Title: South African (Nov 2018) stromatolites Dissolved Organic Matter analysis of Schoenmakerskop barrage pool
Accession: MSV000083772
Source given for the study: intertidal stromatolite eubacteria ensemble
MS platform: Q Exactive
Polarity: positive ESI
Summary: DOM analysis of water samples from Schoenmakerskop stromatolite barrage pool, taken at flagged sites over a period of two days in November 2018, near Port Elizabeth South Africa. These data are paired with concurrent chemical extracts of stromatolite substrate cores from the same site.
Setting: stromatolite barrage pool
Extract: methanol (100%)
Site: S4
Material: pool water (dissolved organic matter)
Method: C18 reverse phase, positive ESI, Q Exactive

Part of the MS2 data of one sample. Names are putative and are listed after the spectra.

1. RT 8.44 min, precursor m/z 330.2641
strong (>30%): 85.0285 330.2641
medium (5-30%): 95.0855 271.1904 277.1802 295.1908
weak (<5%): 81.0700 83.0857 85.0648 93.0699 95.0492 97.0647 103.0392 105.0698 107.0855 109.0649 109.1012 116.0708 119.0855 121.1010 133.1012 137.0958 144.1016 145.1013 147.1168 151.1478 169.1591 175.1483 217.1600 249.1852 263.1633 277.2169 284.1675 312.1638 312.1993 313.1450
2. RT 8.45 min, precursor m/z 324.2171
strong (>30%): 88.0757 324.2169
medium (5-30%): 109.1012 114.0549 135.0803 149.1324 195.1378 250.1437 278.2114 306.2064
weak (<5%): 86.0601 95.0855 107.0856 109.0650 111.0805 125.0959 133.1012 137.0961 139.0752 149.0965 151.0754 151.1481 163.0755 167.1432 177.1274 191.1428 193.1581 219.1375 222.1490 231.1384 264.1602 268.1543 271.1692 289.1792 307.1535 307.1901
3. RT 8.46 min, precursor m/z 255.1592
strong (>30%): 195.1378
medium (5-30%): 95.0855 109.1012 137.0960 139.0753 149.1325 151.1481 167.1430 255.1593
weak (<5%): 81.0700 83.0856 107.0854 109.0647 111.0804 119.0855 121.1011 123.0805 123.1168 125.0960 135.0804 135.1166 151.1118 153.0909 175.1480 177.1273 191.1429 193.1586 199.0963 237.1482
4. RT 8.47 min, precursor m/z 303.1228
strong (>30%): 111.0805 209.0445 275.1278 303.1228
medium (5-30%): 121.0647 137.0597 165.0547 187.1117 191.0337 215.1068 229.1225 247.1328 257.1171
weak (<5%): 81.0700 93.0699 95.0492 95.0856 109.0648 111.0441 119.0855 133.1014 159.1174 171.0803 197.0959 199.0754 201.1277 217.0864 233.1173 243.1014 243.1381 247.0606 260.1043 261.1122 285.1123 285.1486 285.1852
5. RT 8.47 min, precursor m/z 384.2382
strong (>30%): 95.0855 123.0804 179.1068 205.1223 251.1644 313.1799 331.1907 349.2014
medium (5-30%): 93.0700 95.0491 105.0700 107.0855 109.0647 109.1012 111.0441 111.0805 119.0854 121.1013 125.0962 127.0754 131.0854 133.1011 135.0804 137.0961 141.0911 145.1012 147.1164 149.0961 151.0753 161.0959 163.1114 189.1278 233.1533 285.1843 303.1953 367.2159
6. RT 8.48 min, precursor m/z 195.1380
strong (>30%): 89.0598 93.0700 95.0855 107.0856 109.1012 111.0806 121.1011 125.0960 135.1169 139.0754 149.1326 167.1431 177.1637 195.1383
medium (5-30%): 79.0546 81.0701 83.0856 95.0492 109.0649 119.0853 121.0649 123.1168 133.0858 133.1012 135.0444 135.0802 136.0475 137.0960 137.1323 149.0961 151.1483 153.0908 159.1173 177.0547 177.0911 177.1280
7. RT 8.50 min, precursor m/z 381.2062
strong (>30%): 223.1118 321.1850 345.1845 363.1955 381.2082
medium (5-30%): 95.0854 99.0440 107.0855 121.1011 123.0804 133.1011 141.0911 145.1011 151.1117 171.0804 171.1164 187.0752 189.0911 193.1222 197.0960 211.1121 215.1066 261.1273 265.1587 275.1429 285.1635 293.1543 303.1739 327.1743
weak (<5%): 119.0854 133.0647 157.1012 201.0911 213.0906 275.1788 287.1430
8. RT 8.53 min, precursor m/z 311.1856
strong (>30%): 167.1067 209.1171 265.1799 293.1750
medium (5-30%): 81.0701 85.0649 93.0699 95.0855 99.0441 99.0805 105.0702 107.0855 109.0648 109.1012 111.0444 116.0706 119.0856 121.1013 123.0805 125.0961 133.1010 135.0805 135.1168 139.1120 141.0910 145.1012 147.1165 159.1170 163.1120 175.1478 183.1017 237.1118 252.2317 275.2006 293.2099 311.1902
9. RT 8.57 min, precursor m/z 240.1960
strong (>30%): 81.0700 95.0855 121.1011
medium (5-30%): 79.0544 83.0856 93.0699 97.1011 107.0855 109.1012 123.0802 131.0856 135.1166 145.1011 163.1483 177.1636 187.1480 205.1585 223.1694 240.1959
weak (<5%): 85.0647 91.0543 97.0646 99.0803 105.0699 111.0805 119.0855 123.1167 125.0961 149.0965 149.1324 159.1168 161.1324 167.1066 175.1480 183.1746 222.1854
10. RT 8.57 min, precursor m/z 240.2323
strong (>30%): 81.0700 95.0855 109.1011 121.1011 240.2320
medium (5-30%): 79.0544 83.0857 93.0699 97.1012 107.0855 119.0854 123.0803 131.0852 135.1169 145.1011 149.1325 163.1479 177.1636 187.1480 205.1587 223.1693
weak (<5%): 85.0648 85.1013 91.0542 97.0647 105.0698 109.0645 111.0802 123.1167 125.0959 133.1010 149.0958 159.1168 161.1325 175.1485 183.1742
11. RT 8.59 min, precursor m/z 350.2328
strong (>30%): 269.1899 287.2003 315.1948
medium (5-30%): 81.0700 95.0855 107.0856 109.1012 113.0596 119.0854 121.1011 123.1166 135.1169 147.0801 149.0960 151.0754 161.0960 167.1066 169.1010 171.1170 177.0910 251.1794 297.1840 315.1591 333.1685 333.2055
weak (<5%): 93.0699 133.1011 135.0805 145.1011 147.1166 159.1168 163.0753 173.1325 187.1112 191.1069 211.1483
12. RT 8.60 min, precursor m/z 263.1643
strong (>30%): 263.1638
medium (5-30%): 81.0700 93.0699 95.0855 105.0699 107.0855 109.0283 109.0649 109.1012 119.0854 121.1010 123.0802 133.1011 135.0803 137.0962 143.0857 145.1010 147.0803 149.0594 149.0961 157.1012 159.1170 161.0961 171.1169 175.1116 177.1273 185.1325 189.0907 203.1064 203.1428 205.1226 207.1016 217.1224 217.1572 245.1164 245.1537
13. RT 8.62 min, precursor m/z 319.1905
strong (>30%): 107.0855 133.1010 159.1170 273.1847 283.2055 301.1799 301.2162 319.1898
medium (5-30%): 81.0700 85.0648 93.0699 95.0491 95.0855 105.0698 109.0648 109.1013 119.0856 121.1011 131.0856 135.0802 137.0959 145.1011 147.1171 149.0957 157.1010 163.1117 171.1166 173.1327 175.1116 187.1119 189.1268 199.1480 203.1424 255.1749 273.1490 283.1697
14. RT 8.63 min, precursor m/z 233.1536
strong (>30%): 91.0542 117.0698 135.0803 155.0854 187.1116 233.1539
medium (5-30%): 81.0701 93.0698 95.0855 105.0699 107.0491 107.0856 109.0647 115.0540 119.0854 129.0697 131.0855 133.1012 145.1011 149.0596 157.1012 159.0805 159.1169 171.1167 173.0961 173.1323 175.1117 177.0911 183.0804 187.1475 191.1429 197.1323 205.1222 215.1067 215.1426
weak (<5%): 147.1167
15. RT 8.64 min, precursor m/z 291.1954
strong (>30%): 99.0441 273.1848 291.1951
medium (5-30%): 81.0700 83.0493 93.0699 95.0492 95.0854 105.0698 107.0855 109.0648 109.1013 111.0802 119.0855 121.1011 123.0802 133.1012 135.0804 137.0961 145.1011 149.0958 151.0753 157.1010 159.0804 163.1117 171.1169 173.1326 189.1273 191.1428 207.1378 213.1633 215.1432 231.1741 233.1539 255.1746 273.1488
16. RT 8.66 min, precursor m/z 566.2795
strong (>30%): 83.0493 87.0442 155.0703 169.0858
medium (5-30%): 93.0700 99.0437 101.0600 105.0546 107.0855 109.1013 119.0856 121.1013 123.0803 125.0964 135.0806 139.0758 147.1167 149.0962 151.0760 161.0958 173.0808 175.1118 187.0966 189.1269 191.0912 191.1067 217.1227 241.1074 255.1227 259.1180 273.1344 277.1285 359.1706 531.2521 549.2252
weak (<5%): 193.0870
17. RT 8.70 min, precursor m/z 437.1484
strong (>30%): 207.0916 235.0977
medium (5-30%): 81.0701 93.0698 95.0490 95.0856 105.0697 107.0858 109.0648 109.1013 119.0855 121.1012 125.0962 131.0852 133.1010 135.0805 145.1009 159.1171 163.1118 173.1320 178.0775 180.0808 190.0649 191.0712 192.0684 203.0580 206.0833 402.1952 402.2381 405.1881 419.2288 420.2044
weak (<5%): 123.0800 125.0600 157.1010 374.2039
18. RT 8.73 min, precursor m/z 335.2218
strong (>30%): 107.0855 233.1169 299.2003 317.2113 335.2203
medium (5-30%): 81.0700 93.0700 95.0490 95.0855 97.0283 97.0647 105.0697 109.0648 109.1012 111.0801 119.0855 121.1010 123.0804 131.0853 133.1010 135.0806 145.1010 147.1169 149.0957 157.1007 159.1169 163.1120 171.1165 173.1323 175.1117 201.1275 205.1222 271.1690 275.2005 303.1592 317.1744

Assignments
1 (330.2641): Level 3: CAR 11:0 | C18H35NO4 | [M+H]+.
Peak formulas, by exact mass: m/z 85.0285 C4H5O2+ | m/z 95.0855 C7H11+ | m/z 271.1904 C15H27O4+ | m/z 330.2641 C18H36NO4+ (precursor)
2 (324.2171): Ion formula C18H30NO4+; adduct and structure open.
Peak formulas, by exact mass: m/z 88.0757 C4H10NO+ | m/z 95.0855 C7H11+ | m/z 109.1012 C8H13+ | m/z 114.0549 C5H8NO2+ | m/z 135.0803 C9H11O+ | m/z 139.0752 C8H11O2+ | m/z 149.1324 C11H17+ | m/z 151.1481 C11H19+ | m/z 167.1432 C11H19O+ | m/z 177.1274 C12H17O+ | m/z 191.1428 C13H19O+ | m/z 195.1378 C12H19O2+ | m/z 222.1490 C13H20NO2+ | m/z 250.1437 C14H20NO3+ | m/z 278.2114 C17H28NO2+ | m/z 289.1792 C18H25O3+ | m/z 306.2064 C18H28NO3+ | m/z 324.2169 C18H30NO4+ (precursor)
3 (255.1592): Ion formula C14H23O4+; adduct and structure open.
Peak formulas, by exact mass: m/z 95.0855 C7H11+ | m/z 109.1012 C8H13+ | m/z 125.0960 C8H13O+ | m/z 137.0960 C9H13O+ | m/z 139.0753 C8H11O2+ | m/z 149.1325 C11H17+ | m/z 151.1481 C11H19+ | m/z 167.1430 C11H19O+ | m/z 191.1429 C13H19O+ | m/z 193.1586 C13H21O+ | m/z 195.1378 C12H19O2+ | m/z 255.1593 C14H23O4+ (precursor)
4 (303.1228): Ion formula C17H19O5+; adduct and structure open. (p = 0.99).
Peak formulas, by exact mass: m/z 93.0699 C7H9+ | m/z 111.0805 C7H11O+ | m/z 121.0647 C8H9O+ | m/z 137.0597 C8H9O2+ | m/z 165.0547 C9H9O3+ | m/z 187.1117 C13H15O+ | m/z 191.0337 C10H7O4+ | m/z 199.0754 C13H11O2+ | m/z 209.0445 C10H9O5+ | m/z 215.1068 C14H15O2+ | m/z 217.0864 C13H13O3+ | m/z 229.1225 C15H17O2+ | m/z 233.1173 C14H17O3+ | m/z 247.1328 C15H19O3+ | m/z 257.1171 C16H17O3+ | m/z 261.1122 C15H17O4+ | m/z 275.1278 C16H19O4+ | m/z 303.1228 C17H19O5+ (precursor)
5 (384.2382): C20H34NO6+; most likely C20H30O6 as [M+NH4]+. No structure assigned.
Peak formulas, by exact mass: m/z 93.0700 C7H9+ | m/z 95.0491 C6H7O+ | m/z 95.0855 C7H11+ | m/z 105.0700 C8H9+ | m/z 107.0855 C8H11+ | m/z 109.0647 C7H9O+ | m/z 109.1012 C8H13+ | m/z 111.0441 C6H7O2+ | m/z 111.0805 C7H11O+ | m/z 119.0854 C9H11+ | m/z 123.0804 C8H11O+ | m/z 125.0962 C8H13O+ | m/z 127.0754 C7H11O2+ | m/z 131.0854 C10H11+ | m/z 133.1011 C10H13+ | m/z 135.0804 C9H11O+ | m/z 137.0961 C9H13O+ | m/z 141.0911 C8H13O2+ | m/z 145.1012 C11H13+ | m/z 147.1164 C11H15+ | m/z 149.0961 C10H13O+ | m/z 151.0753 C9H11O2+ | m/z 161.0959 C11H13O+ | m/z 163.1114 C11H15O+ | m/z 179.1068 C11H15O2+ | m/z 189.1278 C13H17O+ | m/z 205.1223 C13H17O2+ | m/z 233.1533 C15H21O2+ | m/z 251.1644 C15H23O3+ | m/z 285.1843 C19H25O2+ | m/z 303.1953 C19H27O3+ | m/z 313.1799 C20H25O3+ | m/z 331.1907 C20H27O4+ | m/z 349.2014 C20H29O5+
6 (195.1380): Ion formula C12H19O2+; adduct and structure open. Possibly an in-source product of 2.
Peak formulas, by exact mass: m/z 79.0546 C6H7+ | m/z 81.0701 C6H9+ | m/z 83.0856 C6H11+ | m/z 93.0700 C7H9+ | m/z 95.0492 C6H7O+ | m/z 95.0855 C7H11+ | m/z 107.0856 C8H11+ | m/z 109.0649 C7H9O+ | m/z 109.1012 C8H13+ | m/z 111.0806 C7H11O+ | m/z 119.0853 C9H11+ | m/z 121.0649 C8H9O+ | m/z 123.1168 C9H15+ | m/z 125.0960 C8H13O+ | m/z 133.1012 C10H13+ | m/z 135.0802 C9H11O+ | m/z 135.1169 C10H15+ | m/z 137.0960 C9H13O+ | m/z 137.1323 C10H17+ | m/z 139.0754 C8H11O2+ | m/z 149.0961 C10H13O+ | m/z 149.1326 C11H17+ | m/z 151.1483 C11H19+ | m/z 153.0908 C9H13O2+ | m/z 159.1173 C12H15+ | m/z 167.1431 C11H19O+ | m/z 177.1280 C12H17O+ | m/z 195.1383 C12H19O2+ (precursor)
7 (381.2062): Ion formula C24H29O4+; adduct and structure open. (p = 0.98).
Peak formulas, by exact mass: m/z 95.0854 C7H11+ | m/z 99.0440 C5H7O2+ | m/z 107.0855 C8H11+ | m/z 119.0854 C9H11+ | m/z 123.0804 C8H11O+ | m/z 133.0647 C9H9O+ | m/z 133.1011 C10H13+ | m/z 141.0911 C8H13O2+ | m/z 145.1011 C11H13+ | m/z 151.1117 C10H15O+ | m/z 157.1012 C12H13+ | m/z 171.0804 C12H11O+ | m/z 171.1164 C13H15+ | m/z 187.0752 C12H11O2+ | m/z 189.0911 C12H13O2+ | m/z 193.1222 C12H17O2+ | m/z 197.0960 C14H13O+ | m/z 201.0911 C13H13O2+ | m/z 211.1121 C15H15O+ | m/z 213.0906 C14H13O2+ | m/z 215.1066 C14H15O2+ | m/z 223.1118 C16H15O+ | m/z 261.1273 C19H17O+ | m/z 265.1587 C19H21O+ | m/z 275.1429 C20H19O+ | m/z 275.1788 C21H23+ | m/z 285.1635 C22H21+ | m/z 287.1430 C21H19O+ | m/z 293.1543 C20H21O2+ | m/z 303.1739 C22H23O+ | m/z 321.1850 C22H25O2+ | m/z 327.1743 C24H23O+ | m/z 345.1845 C24H25O2+ | m/z 363.1955 C24H27O3+ | m/z 381.2082 C24H29O4+ (precursor)
8 (311.1856): Ion formula C17H27O5+; adduct and structure open.
Peak formulas, by exact mass: m/z 81.0701 C6H9+ | m/z 85.0649 C5H9O+ | m/z 93.0699 C7H9+ | m/z 95.0855 C7H11+ | m/z 99.0441 C5H7O2+ | m/z 99.0805 C6H11O+ | m/z 105.0702 C8H9+ | m/z 107.0855 C8H11+ | m/z 109.0648 C7H9O+ | m/z 109.1012 C8H13+ | m/z 111.0444 C6H7O2+ | m/z 119.0856 C9H11+ | m/z 123.0805 C8H11O+ | m/z 125.0961 C8H13O+ | m/z 133.1010 C10H13+ | m/z 135.0805 C9H11O+ | m/z 135.1168 C10H15+ | m/z 139.1120 C9H15O+ | m/z 141.0910 C8H13O2+ | m/z 145.1012 C11H13+ | m/z 147.1165 C11H15+ | m/z 159.1170 C12H15+ | m/z 163.1120 C11H15O+ | m/z 167.1067 C10H15O2+ | m/z 175.1478 C13H19+ | m/z 183.1017 C10H15O3+ | m/z 209.1171 C12H17O3+ | m/z 237.1118 C13H17O4+ | m/z 265.1799 C16H25O3+ | m/z 293.1750 C17H25O4+
9 (240.1960): Ion formula C14H26NO2+; adduct and structure open.
Peak formulas, by exact mass: m/z 79.0544 C6H7+ | m/z 81.0700 C6H9+ | m/z 83.0856 C6H11+ | m/z 93.0699 C7H9+ | m/z 95.0855 C7H11+ | m/z 97.1011 C7H13+ | m/z 105.0699 C8H9+ | m/z 107.0855 C8H11+ | m/z 109.1012 C8H13+ | m/z 111.0805 C7H11O+ | m/z 119.0855 C9H11+ | m/z 123.0802 C8H11O+ | m/z 131.0856 C10H11+ | m/z 135.1166 C10H15+ | m/z 145.1011 C11H13+ | m/z 149.1324 C11H17+ | m/z 159.1168 C12H15+ | m/z 163.1483 C12H19+ | m/z 177.1636 C13H21+ | m/z 187.1480 C14H19+ | m/z 205.1585 C14H21O+ | m/z 223.1694 C14H23O2+ | m/z 240.1959 C14H26NO2+ (precursor)
10 (240.2323): Ion formula C15H30NO+; adduct and structure open. (p = 0.99).
Peak formulas, by exact mass: m/z 79.0544 C6H7+ | m/z 81.0700 C6H9+ | m/z 83.0857 C6H11+ | m/z 91.0542 C7H7+ | m/z 93.0699 C7H9+ | m/z 95.0855 C7H11+ | m/z 97.0647 C6H9O+ | m/z 97.1012 C7H13+ | m/z 107.0855 C8H11+ | m/z 109.1011 C8H13+ | m/z 119.0854 C9H11+ | m/z 123.0803 C8H11O+ | m/z 163.1479 C12H19+ | m/z 177.1636 C13H21+ | m/z 240.2320 C15H30NO+ (precursor)
11 (350.2328): C20H32NO4+; most likely C20H28O4 as [M+NH4]+. No structure assigned. (p = 0.99).
Peak formulas, by exact mass: m/z 81.0700 C6H9+ | m/z 93.0699 C7H9+ | m/z 95.0855 C7H11+ | m/z 107.0856 C8H11+ | m/z 109.1012 C8H13+ | m/z 113.0596 C6H9O2+ | m/z 119.0854 C9H11+ | m/z 123.1166 C9H15+ | m/z 133.1011 C10H13+ | m/z 135.0805 C9H11O+ | m/z 135.1169 C10H15+ | m/z 145.1011 C11H13+ | m/z 147.0801 C10H11O+ | m/z 149.0960 C10H13O+ | m/z 151.0754 C9H11O2+ | m/z 159.1168 C12H15+ | m/z 161.0960 C11H13O+ | m/z 167.1066 C10H15O2+ | m/z 169.1010 C13H13+ | m/z 171.1170 C13H15+ | m/z 173.1325 C13H17+ | m/z 177.0910 C11H13O2+ | m/z 187.1112 C13H15O+ | m/z 191.1069 C12H15O2+ | m/z 251.1794 C19H23+ | m/z 269.1899 C19H25O+ | m/z 287.2003 C19H27O2+ | m/z 297.1840 C20H25O2+ | m/z 315.1948 C20H27O3+ | m/z 333.2055 C20H29O4+
12 (263.1643): Ion formula C16H23O3+; adduct and structure open. (p = 1.00).
Peak formulas, by exact mass: m/z 81.0700 C6H9+ | m/z 93.0699 C7H9+ | m/z 95.0855 C7H11+ | m/z 105.0699 C8H9+ | m/z 107.0855 C8H11+ | m/z 109.0283 C6H5O2+ | m/z 109.0649 C7H9O+ | m/z 109.1012 C8H13+ | m/z 119.0854 C9H11+ | m/z 123.0802 C8H11O+ | m/z 133.1011 C10H13+ | m/z 135.0803 C9H11O+ | m/z 137.0962 C9H13O+ | m/z 143.0857 C11H11+ | m/z 145.1010 C11H13+ | m/z 147.0803 C10H11O+ | m/z 149.0594 C9H9O2+ | m/z 149.0961 C10H13O+ | m/z 157.1012 C12H13+ | m/z 159.1170 C12H15+ | m/z 161.0961 C11H13O+ | m/z 171.1169 C13H15+ | m/z 175.1116 C12H15O+ | m/z 177.1273 C12H17O+ | m/z 185.1325 C14H17+ | m/z 189.0907 C12H13O2+ | m/z 203.1064 C13H15O2+ | m/z 203.1428 C14H19O+ | m/z 205.1226 C13H17O2+ | m/z 207.1016 C12H15O3+ | m/z 217.1224 C14H17O2+ | m/z 245.1537 C16H21O2+ | m/z 263.1638 C16H23O3+ (precursor)
13 (319.1905): Ion formula C19H27O4+; adduct and structure open.
Peak formulas, by exact mass: m/z 81.0700 C6H9+ | m/z 85.0648 C5H9O+ | m/z 93.0699 C7H9+ | m/z 95.0491 C6H7O+ | m/z 95.0855 C7H11+ | m/z 105.0698 C8H9+ | m/z 107.0855 C8H11+ | m/z 109.0648 C7H9O+ | m/z 109.1013 C8H13+ | m/z 119.0856 C9H11+ | m/z 131.0856 C10H11+ | m/z 133.1010 C10H13+ | m/z 135.0802 C9H11O+ | m/z 137.0959 C9H13O+ | m/z 145.1011 C11H13+ | m/z 147.1171 C11H15+ | m/z 149.0957 C10H13O+ | m/z 157.1010 C12H13+ | m/z 159.1170 C12H15+ | m/z 163.1117 C11H15O+ | m/z 171.1166 C13H15+ | m/z 173.1327 C13H17+ | m/z 175.1116 C12H15O+ | m/z 187.1119 C13H15O+ | m/z 189.1268 C13H17O+ | m/z 199.1480 C15H19+ | m/z 203.1424 C14H19O+ | m/z 255.1749 C18H23O+ | m/z 273.1490 C17H21O3+ | m/z 273.1847 C18H25O2+ | m/z 283.1697 C19H23O2+ | m/z 301.1799 C19H25O3+ | m/z 319.1898 C19H27O4+ (precursor)
14 (233.1536): Ion formula C15H21O2+; adduct and structure open.
Peak formulas, by exact mass: m/z 81.0701 C6H9+ | m/z 91.0542 C7H7+ | m/z 93.0698 C7H9+ | m/z 95.0855 C7H11+ | m/z 105.0699 C8H9+ | m/z 107.0491 C7H7O+ | m/z 107.0856 C8H11+ | m/z 109.0647 C7H9O+ | m/z 115.0540 C9H7+ | m/z 117.0698 C9H9+ | m/z 119.0854 C9H11+ | m/z 129.0697 C10H9+ | m/z 131.0855 C10H11+ | m/z 133.1012 C10H13+ | m/z 135.0803 C9H11O+ | m/z 145.1011 C11H13+ | m/z 147.1167 C11H15+ | m/z 149.0596 C9H9O2+ | m/z 155.0854 C12H11+ | m/z 157.1012 C12H13+ | m/z 159.0805 C11H11O+ | m/z 159.1169 C12H15+ | m/z 171.1167 C13H15+ | m/z 173.0961 C12H13O+ | m/z 173.1323 C13H17+ | m/z 175.1117 C12H15O+ | m/z 177.0911 C11H13O2+ | m/z 187.1116 C13H15O+ | m/z 187.1475 C14H19+ | m/z 191.1429 C13H19O+ | m/z 197.1323 C15H17+ | m/z 205.1222 C13H17O2+ | m/z 215.1426 C15H19O+ | m/z 233.1539 C15H21O2+ (precursor)
15 (291.1954): Ion formula C18H27O3+; adduct and structure open.
Peak formulas, by exact mass: m/z 81.0700 C6H9+ | m/z 83.0493 C5H7O+ | m/z 93.0699 C7H9+ | m/z 95.0492 C6H7O+ | m/z 95.0854 C7H11+ | m/z 99.0441 C5H7O2+ | m/z 105.0698 C8H9+ | m/z 107.0855 C8H11+ | m/z 109.0648 C7H9O+ | m/z 109.1013 C8H13+ | m/z 111.0802 C7H11O+ | m/z 119.0855 C9H11+ | m/z 123.0802 C8H11O+ | m/z 133.1012 C10H13+ | m/z 135.0804 C9H11O+ | m/z 137.0961 C9H13O+ | m/z 145.1011 C11H13+ | m/z 149.0958 C10H13O+ | m/z 151.0753 C9H11O2+ | m/z 157.1010 C12H13+ | m/z 159.0804 C11H11O+ | m/z 163.1117 C11H15O+ | m/z 171.1169 C13H15+ | m/z 173.1326 C13H17+ | m/z 189.1273 C13H17O+ | m/z 191.1428 C13H19O+ | m/z 207.1378 C13H19O2+ | m/z 213.1633 C16H21+ | m/z 215.1432 C15H19O+ | m/z 231.1741 C16H23O+ | m/z 233.1539 C15H21O2+ | m/z 255.1746 C18H23O+ | m/z 273.1848 C18H25O2+ | m/z 291.1951 C18H27O3+ (precursor)
16 (566.2795): C25H44NO13+; most likely C25H40O13 as [M+NH4]+. No structure assigned. Class: Carboxylic acids and derivatives.
Peak formulas, by exact mass: m/z 83.0493 C5H7O+ | m/z 87.0442 C4H7O2+ | m/z 93.0700 C7H9+ | m/z 99.0437 C5H7O2+ | m/z 101.0600 C5H9O2+ | m/z 105.0546 C4H9O3+ | m/z 107.0855 C8H11+ | m/z 109.1013 C8H13+ | m/z 119.0856 C9H11+ | m/z 123.0803 C8H11O+ | m/z 125.0964 C8H13O+ | m/z 135.0806 C9H11O+ | m/z 139.0758 C8H11O2+ | m/z 147.1167 C11H15+ | m/z 149.0962 C10H13O+ | m/z 151.0760 C9H11O2+ | m/z 155.0703 C8H11O3+ | m/z 161.0958 C11H13O+ | m/z 169.0858 C9H13O3+ | m/z 173.0808 C8H13O4+ | m/z 175.1118 C12H15O+ | m/z 187.0966 C9H15O4+ | m/z 189.1269 C13H17O+ | m/z 191.0912 C8H15O5+ | m/z 191.1067 C12H15O2+ | m/z 217.1227 C14H17O2+ | m/z 241.1074 C12H17O5+ | m/z 255.1227 C13H19O5+ | m/z 259.1180 C12H19O6+ | m/z 277.1285 C12H21O7+ | m/z 359.1706 C17H27O8+
17 (437.1484): C22H21ClN6O2, [M+H]+: Losartan carboxylic acid or an isomer (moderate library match). CCCCc1nc(Cl)c(C(=O)O)n1Cc1ccc(-c2ccccc2-c2nn[nH]n2)cc1.
Peak formulas, by exact mass: m/z 180.0808 C13H10N+ | m/z 190.0649 C14H8N+ | m/z 203.0580 C8H12ClN2O2+ | m/z 206.0833 C14H10N2+• | m/z 207.0916 C14H11N2+ | m/z 235.0977 C14H11N4+
18 (335.2218): Ion formula C20H31O4+; adduct and structure open.
Peak formulas, by exact mass: m/z 81.0700 C6H9+ | m/z 93.0700 C7H9+ | m/z 95.0490 C6H7O+ | m/z 95.0855 C7H11+ | m/z 97.0283 C5H5O2+ | m/z 97.0647 C6H9O+ | m/z 105.0697 C8H9+ | m/z 107.0855 C8H11+ | m/z 109.0648 C7H9O+ | m/z 109.1012 C8H13+ | m/z 111.0801 C7H11O+ | m/z 119.0855 C9H11+ | m/z 123.0804 C8H11O+ | m/z 131.0853 C10H11+ | m/z 133.1010 C10H13+ | m/z 135.0806 C9H11O+ | m/z 145.1010 C11H13+ | m/z 147.1169 C11H15+ | m/z 149.0957 C10H13O+ | m/z 157.1007 C12H13+ | m/z 159.1169 C12H15+ | m/z 163.1120 C11H15O+ | m/z 171.1165 C13H15+ | m/z 173.1323 C13H17+ | m/z 175.1117 C12H15O+ | m/z 201.1275 C14H17O+ | m/z 205.1222 C13H17O2+ | m/z 233.1169 C14H17O3+ | m/z 271.1690 C18H23O2+ | m/z 275.2005 C18H27O2+ | m/z 299.2003 C20H27O2+ | m/z 317.2113 C20H29O3+ | m/z 335.2203 C20H31O4+ (precursor)
